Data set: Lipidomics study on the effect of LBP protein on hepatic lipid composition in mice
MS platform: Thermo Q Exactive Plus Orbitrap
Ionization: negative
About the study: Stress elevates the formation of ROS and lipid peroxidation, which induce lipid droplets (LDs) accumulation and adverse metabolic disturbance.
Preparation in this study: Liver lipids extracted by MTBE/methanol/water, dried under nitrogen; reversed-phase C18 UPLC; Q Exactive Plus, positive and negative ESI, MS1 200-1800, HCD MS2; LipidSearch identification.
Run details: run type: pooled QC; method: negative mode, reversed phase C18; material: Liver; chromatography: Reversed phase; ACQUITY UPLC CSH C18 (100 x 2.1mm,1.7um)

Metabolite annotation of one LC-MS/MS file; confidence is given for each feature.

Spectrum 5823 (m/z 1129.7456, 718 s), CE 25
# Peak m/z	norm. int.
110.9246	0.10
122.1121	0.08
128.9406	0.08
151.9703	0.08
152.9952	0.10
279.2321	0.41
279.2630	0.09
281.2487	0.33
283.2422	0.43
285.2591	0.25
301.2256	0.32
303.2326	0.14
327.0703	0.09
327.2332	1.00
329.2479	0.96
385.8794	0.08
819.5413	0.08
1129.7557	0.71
Unassigned.

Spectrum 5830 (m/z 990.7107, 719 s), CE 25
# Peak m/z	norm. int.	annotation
85.0281	0.02
87.0072	0.02
89.0234	0.17	C3H5O3-
97.0284	0.02
101.0233	0.18	C4H5O3-
104.9667	0.03
113.0233	0.13	C5H5O3-
119.0339	0.09	C4H7O4-
131.0342	0.02
143.0340	0.06	C6H7O4-
161.0448	0.09	C6H9O5-
179.0557	0.14	C6H11O6-
236.1715	0.02
301.2299	0.05
303.2315	0.02
339.3257	0.03
364.3590	0.02
620.5986	0.15	C40H78NO3-
764.6462	0.10
782.6526	0.13	C46H88NO8-
944.7056	1.00	C52H98NO13- (loss of CH2O2)
990.7235	0.03
The ion is C53H100NO15-. Estimated probability 0.97.

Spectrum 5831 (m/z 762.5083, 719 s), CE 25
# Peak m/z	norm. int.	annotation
78.9576	0.02
140.0105	0.07
196.0373	0.06	C5H11NO5P-
216.2003	0.01
229.1954	0.05	C17H25-
255.2329	0.88	C16H31O2-
281.2488	0.02
283.2428	0.38	C21H31-
283.7121	0.02
301.2397	0.02
303.2325	0.04
327.2328	1.00	C22H31O2-
382.2803	0.02
434.2687	0.02
452.2780	0.21	C21H43NO7P-
725.3292	0.02
762.5092	0.52	C43H73NO8P- precursor
phosphatidylethanolamine; PE 16:0_22:6; C43H74NO8P; [M-H]-.

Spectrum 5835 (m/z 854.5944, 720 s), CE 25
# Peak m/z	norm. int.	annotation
106.9726	0.03
168.0412	0.04
224.0670	0.04
225.9085	0.03
259.2409	0.06
265.7300	0.03
283.2645	0.38	C18H35O2-
301.2144	0.03
303.2328	1.00	C20H31O2-
303.2716	0.07
430.2085	0.03
508.3410	0.11	C25H51NO7P-
581.6230	0.03
794.5711	0.59	C45H81NO8P- (loss of C2H4O2)
808.6520	0.06
Head-group and chain ions give phosphatidylcholine: PC 18:0_20:4, C46H84NO8P, [M+HCOO]-. Chain lengths come from the fragments; sn-positions and double-bond positions are open.

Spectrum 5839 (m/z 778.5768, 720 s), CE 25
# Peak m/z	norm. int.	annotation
78.9580	0.01
140.0109	0.01
158.8924	0.01
159.8929	0.04
196.0371	0.02
255.2329	0.09	C16H31O2-
259.2427	0.06	C19H31-
301.2051	0.02
303.2328	1.00	C20H31O2-
331.2643	0.14	C22H35O2-
464.3145	0.01
474.3348	0.05	C25H49NO5P-
492.3460	0.16	C25H51NO6P-
718.5440	0.03
778.5757	0.37	C45H81NO7P- precursor
C45H81NO7P-; most likely C45H82NO7P as [M-H]-. No structure assigned. Estimated probability 0.98.

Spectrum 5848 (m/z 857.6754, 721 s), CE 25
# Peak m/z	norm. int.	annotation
78.9578	0.03
168.0422	0.10	C4H11NO4P-
797.6538	1.00	C46H90N2O6P- (loss of C2H4O2)
Lipid SM 42:2;O2 (C47H93N2O6P, [M+HCOO]-); chains and positions are not fixed. Estimated probability 1.00.

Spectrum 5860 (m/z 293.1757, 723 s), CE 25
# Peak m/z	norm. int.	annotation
192.1131	0.01
193.1592	0.11	C13H21O-
207.1393	0.01
220.1465	0.19	C14H20O2-•
221.1543	0.73	C14H21O2- (loss of C3H4O2)
236.1051	1.00	C13H16O4-•
237.1134	0.01
249.1856	0.07	C16H25O2- (loss of CO2)
293.1774	0.46	C17H25O4- precursor
The ion is C17H25O4-. Estimated probability 1.00.

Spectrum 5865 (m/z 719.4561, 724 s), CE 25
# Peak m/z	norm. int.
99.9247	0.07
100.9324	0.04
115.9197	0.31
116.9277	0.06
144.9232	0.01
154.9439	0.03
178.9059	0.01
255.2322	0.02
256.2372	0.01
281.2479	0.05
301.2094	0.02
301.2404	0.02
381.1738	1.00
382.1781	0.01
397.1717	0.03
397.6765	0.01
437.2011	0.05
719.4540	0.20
No confident match or formula.

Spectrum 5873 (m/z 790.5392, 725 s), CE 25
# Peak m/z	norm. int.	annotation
78.9665	0.02
110.9258	0.02
138.8186	0.02
140.0107	0.05	C2H7NO4P-
153.0898	0.02
196.0371	0.04
229.1957	0.07	C17H25-
249.1856	0.02
255.2327	0.10	C16H31O2-
281.2496	0.09
282.2522	0.03
283.2362	0.11
283.2690	0.76
301.2126	0.03
327.2326	1.00	C22H31O2-
329.2483	0.03
462.2964	0.04
480.3098	0.18	C23H47NO7P-
790.5381	0.56	C45H77NO8P- precursor
C45H77NO8P-; most likely C45H78NO8P as [M-H]-. No structure assigned. Estimated probability 0.99.

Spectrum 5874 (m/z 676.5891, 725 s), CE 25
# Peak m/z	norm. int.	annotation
260.3062	0.05
301.2093	0.12
301.2440	0.05
374.3424	0.10	C25H44NO-
388.3576	0.06	C26H46NO-
630.5835	1.00	C41H76NO3- (loss of CH2O2)
The ion is C42H78NO5-. Estimated probability 0.94.

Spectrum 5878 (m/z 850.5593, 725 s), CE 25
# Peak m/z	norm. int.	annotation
89.1084	0.05
168.0428	0.16	C4H11NO4P-
169.1823	0.05
229.1957	0.06	C17H25-
238.8725	0.05
255.2328	0.69	C16H31O2-
257.7564	0.06
279.2332	0.15	C18H31O2-
283.2425	0.42	C21H31-
301.2023	0.09	C16H29O5-
301.2417	0.10
303.2328	0.13	C20H31O2-
327.2325	1.00	C22H31O2-
480.3074	0.17	C27H44O7-•
629.2122	0.06
782.6022	0.07
790.5364	0.81	C45H77NO8P- (loss of C2H4O2)
798.6572	0.87
800.6580	0.16
Fragments are those of a phosphatidylcholine. Mass fits PC 16:0_22:6, C46H80NO8P, as [M+HCOO]-.

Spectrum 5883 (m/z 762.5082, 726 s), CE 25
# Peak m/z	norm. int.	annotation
99.9250	0.04
140.0114	0.07	C2H7NO4P-
153.0609	0.02
168.0405	0.02
196.0382	0.06	C5H11NO5P-
215.9201	0.03
229.1960	0.07	C17H25-
255.2028	0.05
255.2329	0.86	C16H31O2-
281.2478	0.15	C18H33O2-
283.2424	0.41	C21H31-
299.2567	0.03
301.2067	0.03
301.2440	0.04
303.2350	0.04
327.2328	1.00	C22H31O2-
384.2038	0.04
424.2294	0.04
434.2724	0.05
452.2792	0.18
499.4018	0.02
762.5192	0.50
phosphatidylethanolamine; PE 16:0_22:6; C43H74NO8P; [M-H]-.

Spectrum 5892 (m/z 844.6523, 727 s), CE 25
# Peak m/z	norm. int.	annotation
89.0233	0.23
101.0233	0.18
113.0236	0.08	C5H5O3-
119.0343	0.08	C4H7O4-
131.0340	0.03
143.0343	0.04
161.0446	0.02
168.0423	0.02
179.0559	0.08	C6H11O6-
200.1797	0.02
279.2334	0.05	C18H31O2-
280.2658	0.03
301.2301	0.04
309.3179	0.02
327.2329	0.03
355.3227	0.02
380.3537	0.04
422.4005	0.02
618.5830	0.38	C40H76NO3-
636.5938	0.08	C40H78NO4-
784.6358	0.12
798.6467	1.00	C46H88NO9- (loss of CH2O2)
The ion is C47H90NO11-. Estimated probability 0.99.

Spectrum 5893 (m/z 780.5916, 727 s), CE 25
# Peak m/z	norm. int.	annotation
160.8920	0.05
161.8929	0.06
259.2426	0.06	C19H31-
279.2332	0.13	C18H31O2-
297.2804	0.02
301.2321	0.04
303.2328	1.00	C20H31O2-
304.2361	0.02
305.2449	0.02
331.2652	0.04
333.2799	0.40	C22H37O2-
335.2974	0.02
361.3109	0.34	C24H41O2-
436.2820	0.02
464.3133	0.04	C23H47NO6P-
476.3523	0.05
494.3619	0.17	C25H53NO6P-
533.4287	0.02
547.0701	0.01
720.5427	0.02
780.5912	0.70	C45H83NO7P- precursor
C45H83NO7P-; most likely C45H84NO7P as [M-H]-. No structure assigned. Estimated probability 1.00.

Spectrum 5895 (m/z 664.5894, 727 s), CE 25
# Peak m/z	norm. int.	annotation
139.1599	0.02
237.2222	0.05	C16H29O-
263.2383	0.04	C18H31O-
287.0495	0.02
301.2108	0.05
301.2477	0.02
319.2986	0.02
336.3274	0.03
337.3123	0.03
362.3417	0.14	C24H44NO-
378.3370	0.02
586.5588	0.03
588.5718	0.07	C39H74NO2- (loss of C2H4O3)
618.4646	0.02
618.5836	1.00	C40H76NO3- (loss of CH2O2)
618.6995	0.04
642.1655	0.02
The ion is C41H78NO5-. Estimated probability 1.00.

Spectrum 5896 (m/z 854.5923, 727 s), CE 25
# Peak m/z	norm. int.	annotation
89.0232	0.04
101.0230	0.05
113.0231	0.03
119.0339	0.03
168.0406	0.03
259.2424	0.06	C19H31-
283.2645	0.38	C18H35O2-
301.2351	0.06
303.2327	1.00	C20H31O2-
369.2455	0.02
508.3426	0.11
646.6132	0.14	C42H80NO3-
794.5709	0.59	C45H81NO8P- (loss of C2H4O2)
808.6671	0.23
Head-group and chain ions give phosphatidylcholine: PC 18:0_20:4, C46H84NO8P, [M+HCOO]-.

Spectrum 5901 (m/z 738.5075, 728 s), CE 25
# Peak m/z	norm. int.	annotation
99.9248	0.08
110.9358	0.03
112.9846	0.05
115.9198	0.05
116.9286	0.04
125.0963	0.07	C8H13O-
144.8994	0.04
148.9962	0.03
184.1492	0.04
255.2329	0.47	C16H31O2-
259.2430	0.07	C19H31-
279.2329	0.09	C18H31O2-
281.2493	0.07	C18H33O2-
282.2525	0.05
294.0002	0.04
301.2244	0.04
303.2328	1.00	C20H31O2-
391.9862	0.03
395.1887	0.03
452.2794	0.10
501.9774	0.03
658.0908	0.04
C41H73NO8P-; most likely C41H74NO8P as [M-H]-. No structure assigned. Estimated probability 0.95.

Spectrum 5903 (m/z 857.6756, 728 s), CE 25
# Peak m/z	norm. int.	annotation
78.9579	0.03
168.0424	0.10	C4H11NO4P-
797.6541	1.00	C46H90N2O6P- (loss of C2H4O2)
Lipid SM 42:2;O2 (C47H93N2O6P, [M+HCOO]-); chains and positions are not fixed. Estimated probability 1.00.

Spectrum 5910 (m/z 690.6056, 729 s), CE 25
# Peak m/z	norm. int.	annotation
237.2218	0.05	C16H29O-
263.2380	0.03
301.2102	0.03
345.3165	0.02
362.3447	0.03
363.3285	0.02
388.3589	0.16	C26H46NO-
404.3537	0.03
612.5723	0.02
614.5917	0.05
644.5981	1.00	C42H78NO3- (loss of CH2O2)
654.5880	0.02
The ion is C43H80NO5-. Estimated probability 1.00.

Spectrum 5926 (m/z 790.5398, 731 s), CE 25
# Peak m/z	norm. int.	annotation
88.9853	0.03
101.0533	0.02
125.0963	0.15	C8H13O-
140.0108	0.07	C2H7NO4P-
171.0118	0.03
171.1021	0.03
196.0372	0.03
229.1953	0.05	C17H25-
255.2320	0.11	C16H31O2-
281.2476	0.11	C18H33O2-
282.2517	0.06
283.2370	0.19
283.2637	0.65	C18H35O2-
301.2109	0.05
301.2444	0.03
327.2327	1.00	C22H31O2-
416.8593	0.03
480.3093	0.23	C23H47NO7P-
526.3800	0.05
730.5877	0.04
762.7618	0.03
790.5356	0.59	C45H77NO8P- precursor
Lipid: PE 18:0_22:6 (C45H78NO8P, [M-H]-).

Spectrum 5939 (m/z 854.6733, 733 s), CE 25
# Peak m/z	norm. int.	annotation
85.0286	0.02
87.0070	0.02
89.0233	0.21
101.0233	0.24	C4H5O3-
113.0234	0.12	C5H5O3-
119.0339	0.14	C4H7O4-
131.0343	0.02
143.0341	0.05	C6H7O4-
161.0448	0.04	C6H9O5-
179.0553	0.07	C6H11O6-
283.2640	0.06	C18H35O2-
303.2328	0.15	C20H31O2-
364.3592	0.02
365.3429	0.05	C24H45O2-
390.3744	0.05	C26H48NO-
406.3678	0.02
598.5928	0.02
616.6053	0.02
628.6050	0.02
646.6148	0.67	C42H80NO3-
794.5712	0.08
808.6677	1.00	C48H90NO8- (loss of CH2O2)
The ion is C49H92NO10-. Estimated probability 1.00.

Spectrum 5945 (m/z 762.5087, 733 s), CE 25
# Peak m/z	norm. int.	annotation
78.9579	0.03
140.0111	0.06	C2H7NO4P-
143.0341	0.07	C6H7O4-
143.0708	0.05	C7H11O3-
144.8939	0.03
168.0426	0.03
169.0861	0.04	C9H13O3-
196.0367	0.03
212.2327	0.03
229.1959	0.08	C17H25-
255.2329	0.77	C16H31O2-
279.2336	0.06	C18H31O2-
283.2421	0.41	C21H31-
301.2166	0.05	C20H29O2-
303.2348	0.03
327.2330	1.00	C22H31O2-
434.2668	0.06	C21H41NO6P-
452.2805	0.15	C28H38NO4-
762.5146	0.57	C43H73NO8P- precursor
Fragments are those of a phosphatidylethanolamine. Mass fits PE 16:0_22:6, C43H74NO8P, as [M-H]-.

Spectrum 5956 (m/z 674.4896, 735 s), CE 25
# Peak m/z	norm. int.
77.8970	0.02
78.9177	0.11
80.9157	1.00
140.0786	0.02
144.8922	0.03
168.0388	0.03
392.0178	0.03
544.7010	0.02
Unassigned.

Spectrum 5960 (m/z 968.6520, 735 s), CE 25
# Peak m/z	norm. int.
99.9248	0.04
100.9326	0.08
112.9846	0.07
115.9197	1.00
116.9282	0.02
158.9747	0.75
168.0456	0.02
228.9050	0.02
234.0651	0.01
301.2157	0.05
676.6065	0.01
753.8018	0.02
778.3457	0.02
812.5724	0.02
No confident match or formula.

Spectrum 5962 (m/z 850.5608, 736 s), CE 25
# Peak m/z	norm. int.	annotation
110.9282	0.06
126.8662	0.06
168.0429	0.08	C4H11NO4P-
168.1602	0.05
229.1960	0.07	C17H25-
255.2329	0.69	C16H31O2-
283.2428	0.38	C21H31-
301.2083	0.15
303.2328	0.30	C20H31O2-
304.2373	0.19
305.2398	0.08
327.2320	1.00	C22H31O2-
365.3412	0.06	C24H45O2-
366.3488	0.10
401.8736	0.06
474.2579	0.06
480.3108	0.21	C30H42NO4-
514.9233	0.06
782.5989	0.07
790.5385	0.99	C45H77NO8P- (loss of C2H4O2)
798.6531	0.20
800.6760	0.48
Fragments are those of a phosphatidylcholine. Mass fits PC 16:0_22:6, C46H80NO8P, as [M+HCOO]-.
